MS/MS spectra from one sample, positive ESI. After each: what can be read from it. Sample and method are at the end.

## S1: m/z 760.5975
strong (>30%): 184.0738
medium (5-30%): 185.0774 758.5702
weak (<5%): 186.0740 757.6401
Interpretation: Likely formula C42H82NO8P ([M+H]+, ion C42H83NO8P+). Likely class: Glycerophospholipids. tR 8.2 min.
Peak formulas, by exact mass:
- 184.0738 = C5H15NO4P+

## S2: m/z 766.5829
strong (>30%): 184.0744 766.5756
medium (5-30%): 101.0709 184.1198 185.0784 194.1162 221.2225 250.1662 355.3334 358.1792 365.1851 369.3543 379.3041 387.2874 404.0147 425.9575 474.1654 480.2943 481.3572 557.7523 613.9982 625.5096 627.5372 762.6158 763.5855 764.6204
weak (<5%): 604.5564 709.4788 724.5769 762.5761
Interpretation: ether phosphatidylcholine; PC O-36:5; C44H80NO7P; [M+H]+. tR 8.3 min.
Peak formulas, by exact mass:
- 766.5756 = C44H81NO7P+ (precursor)
- 627.5372 = C41H71O4+
- 387.2874 = C25H39O3+
- 369.3543 = C27H45+

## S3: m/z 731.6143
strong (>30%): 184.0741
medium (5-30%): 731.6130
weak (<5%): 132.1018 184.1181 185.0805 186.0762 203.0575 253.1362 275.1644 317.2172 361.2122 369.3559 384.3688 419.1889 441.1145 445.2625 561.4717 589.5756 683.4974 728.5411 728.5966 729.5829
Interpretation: [M+H]+ of SM 36:1;O2, C41H83N2O6P (rule-based lipid annotation). tR 8.5 min.
Peak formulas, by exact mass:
- 731.6130 = C41H84N2O6P+ (precursor)
- 184.0741 = C5H15NO4P+

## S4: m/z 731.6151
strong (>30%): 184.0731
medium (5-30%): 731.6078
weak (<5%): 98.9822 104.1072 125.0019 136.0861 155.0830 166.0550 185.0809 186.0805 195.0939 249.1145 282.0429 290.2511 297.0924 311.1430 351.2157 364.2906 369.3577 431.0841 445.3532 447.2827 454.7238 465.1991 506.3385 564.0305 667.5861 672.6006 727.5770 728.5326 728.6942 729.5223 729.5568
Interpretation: Lipid: SM 36:1;O2 (C41H83N2O6P, [M+H]+). tR 8.5 min.
Peak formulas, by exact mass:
- 731.6078 = C41H84N2O6P+ (precursor)
- 184.0731 = C5H15NO4P+

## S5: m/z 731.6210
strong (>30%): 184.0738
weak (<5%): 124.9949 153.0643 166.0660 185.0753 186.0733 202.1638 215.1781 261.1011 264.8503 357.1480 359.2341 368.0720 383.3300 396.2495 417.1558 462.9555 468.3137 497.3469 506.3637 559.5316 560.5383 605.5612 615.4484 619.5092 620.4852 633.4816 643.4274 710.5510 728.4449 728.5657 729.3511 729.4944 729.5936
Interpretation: The ion is C41H84N2O6P+. Likely class: Sphingolipids. tR 8.6 min.
Peak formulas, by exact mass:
- 184.0738 = C5H15NO4P+

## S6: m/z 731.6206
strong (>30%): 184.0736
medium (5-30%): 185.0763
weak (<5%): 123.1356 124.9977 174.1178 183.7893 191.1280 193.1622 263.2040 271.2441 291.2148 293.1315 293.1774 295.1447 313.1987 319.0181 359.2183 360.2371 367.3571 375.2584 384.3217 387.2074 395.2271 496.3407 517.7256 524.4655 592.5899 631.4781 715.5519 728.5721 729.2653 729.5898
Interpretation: The ion is C41H84N2O6P+. Likely class: Sphingolipids. tR 8.6 min.
Peak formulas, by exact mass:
- 184.0736 = C5H15NO4P+

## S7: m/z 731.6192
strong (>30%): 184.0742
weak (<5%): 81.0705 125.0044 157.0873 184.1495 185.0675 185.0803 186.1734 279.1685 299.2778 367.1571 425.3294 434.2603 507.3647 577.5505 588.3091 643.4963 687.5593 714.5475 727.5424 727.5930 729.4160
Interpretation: The ion is C41H84N2O6P+. Likely class: Sphingolipids. tR 8.6 min.
Peak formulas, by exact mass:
- 184.0742 = C5H15NO4P+

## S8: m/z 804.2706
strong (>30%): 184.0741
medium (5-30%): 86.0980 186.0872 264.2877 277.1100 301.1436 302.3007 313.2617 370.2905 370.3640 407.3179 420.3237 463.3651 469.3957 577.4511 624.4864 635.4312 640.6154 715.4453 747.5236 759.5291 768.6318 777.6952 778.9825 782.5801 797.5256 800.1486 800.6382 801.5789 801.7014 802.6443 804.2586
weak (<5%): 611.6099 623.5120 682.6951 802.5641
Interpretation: No annotation. tR 8.7 min.

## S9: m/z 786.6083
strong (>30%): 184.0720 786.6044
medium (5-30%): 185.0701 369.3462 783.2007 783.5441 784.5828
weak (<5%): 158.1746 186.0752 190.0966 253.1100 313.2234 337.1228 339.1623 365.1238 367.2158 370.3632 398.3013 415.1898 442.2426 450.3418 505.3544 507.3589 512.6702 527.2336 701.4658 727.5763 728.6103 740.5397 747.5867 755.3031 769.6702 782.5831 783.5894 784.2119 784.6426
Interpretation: phosphatidylcholine; PC 36:2; C44H84NO8P; [M+H]+. tR 8.7 min.

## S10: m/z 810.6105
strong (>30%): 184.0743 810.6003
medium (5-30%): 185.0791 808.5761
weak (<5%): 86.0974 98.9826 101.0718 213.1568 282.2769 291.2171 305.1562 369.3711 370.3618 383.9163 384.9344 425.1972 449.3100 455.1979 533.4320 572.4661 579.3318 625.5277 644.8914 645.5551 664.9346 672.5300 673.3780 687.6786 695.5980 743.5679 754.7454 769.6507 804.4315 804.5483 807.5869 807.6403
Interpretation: [M+H]+ of PC 38:4, C46H84NO8P (rule-based lipid annotation). tR 9.0 min.
Peak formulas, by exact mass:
- 810.6003 = C46H85NO8P+ (precursor)
- 184.0743 = C5H15NO4P+

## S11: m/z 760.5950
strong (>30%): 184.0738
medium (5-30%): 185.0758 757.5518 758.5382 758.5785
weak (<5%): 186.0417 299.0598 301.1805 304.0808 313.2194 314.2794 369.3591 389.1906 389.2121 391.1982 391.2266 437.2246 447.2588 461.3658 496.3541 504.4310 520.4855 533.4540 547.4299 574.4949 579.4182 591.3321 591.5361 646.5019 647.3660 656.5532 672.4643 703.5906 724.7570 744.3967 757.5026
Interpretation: PC 34:1, C42H82NO8P, [M+H]+; phosphatidylcholine by its class-specific fragments. tR 9.0 min.
Peak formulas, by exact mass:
- 184.0738 = C5H15NO4P+

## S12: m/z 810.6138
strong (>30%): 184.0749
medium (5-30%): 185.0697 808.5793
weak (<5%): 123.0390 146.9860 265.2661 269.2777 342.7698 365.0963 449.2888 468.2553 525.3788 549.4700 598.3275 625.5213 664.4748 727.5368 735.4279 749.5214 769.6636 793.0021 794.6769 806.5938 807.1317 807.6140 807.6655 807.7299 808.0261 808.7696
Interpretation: Likely formula C46H84NO8P ([M+H]+, ion C46H85NO8P+). Likely class: Glycerophospholipids. tR 9.1 min.

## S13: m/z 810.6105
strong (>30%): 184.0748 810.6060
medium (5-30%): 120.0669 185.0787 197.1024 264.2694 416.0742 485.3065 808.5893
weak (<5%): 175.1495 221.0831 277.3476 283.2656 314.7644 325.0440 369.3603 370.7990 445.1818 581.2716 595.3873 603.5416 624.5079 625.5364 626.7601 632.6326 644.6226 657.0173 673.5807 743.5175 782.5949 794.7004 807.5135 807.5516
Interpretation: [M+H]+ of PC 38:4, C46H84NO8P (rule-based lipid annotation). tR 9.2 min.
Peak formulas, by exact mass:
- 810.6060 = C46H85NO8P+ (precursor)
- 485.3065 = C26H46O6P+
- 264.2694 = C18H34N+
- 120.0669 = C4H10NO3+

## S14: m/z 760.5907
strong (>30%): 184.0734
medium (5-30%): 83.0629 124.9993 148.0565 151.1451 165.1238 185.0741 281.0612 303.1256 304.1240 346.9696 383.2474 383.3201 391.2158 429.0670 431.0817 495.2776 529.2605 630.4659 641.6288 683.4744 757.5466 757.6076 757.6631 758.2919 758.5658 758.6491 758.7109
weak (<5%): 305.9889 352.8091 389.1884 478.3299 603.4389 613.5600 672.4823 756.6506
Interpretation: PC 34:1, C42H82NO8P, [M+H]+; phosphatidylcholine by its class-specific fragments. tR 9.4 min.
Peak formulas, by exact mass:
- 613.5600 = C41H73O3+
- 603.4389 = C33H64O7P+
- 478.3299 = C24H49NO6P+
- 303.1256 = C17H19O5+
- 184.0734 = C5H15NO4P+
- 124.9993 = C2H6O4P+

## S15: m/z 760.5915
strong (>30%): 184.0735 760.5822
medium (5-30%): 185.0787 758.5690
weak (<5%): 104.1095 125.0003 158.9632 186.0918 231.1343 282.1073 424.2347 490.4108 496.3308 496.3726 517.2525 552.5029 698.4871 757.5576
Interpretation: Level 3: PC 34:1 | C42H82NO8P | [M+H]+. tR 10.0 min.
Peak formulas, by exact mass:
- 760.5822 = C42H83NO8P+ (precursor)
- 184.0735 = C5H15NO4P+

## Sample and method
Species: Homo sapiens
MS platform: maXis
Study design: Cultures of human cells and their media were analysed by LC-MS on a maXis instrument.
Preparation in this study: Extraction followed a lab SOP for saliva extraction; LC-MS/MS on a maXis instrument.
This injection: material: cell culture; method: maXis
Study: Human cell cultures
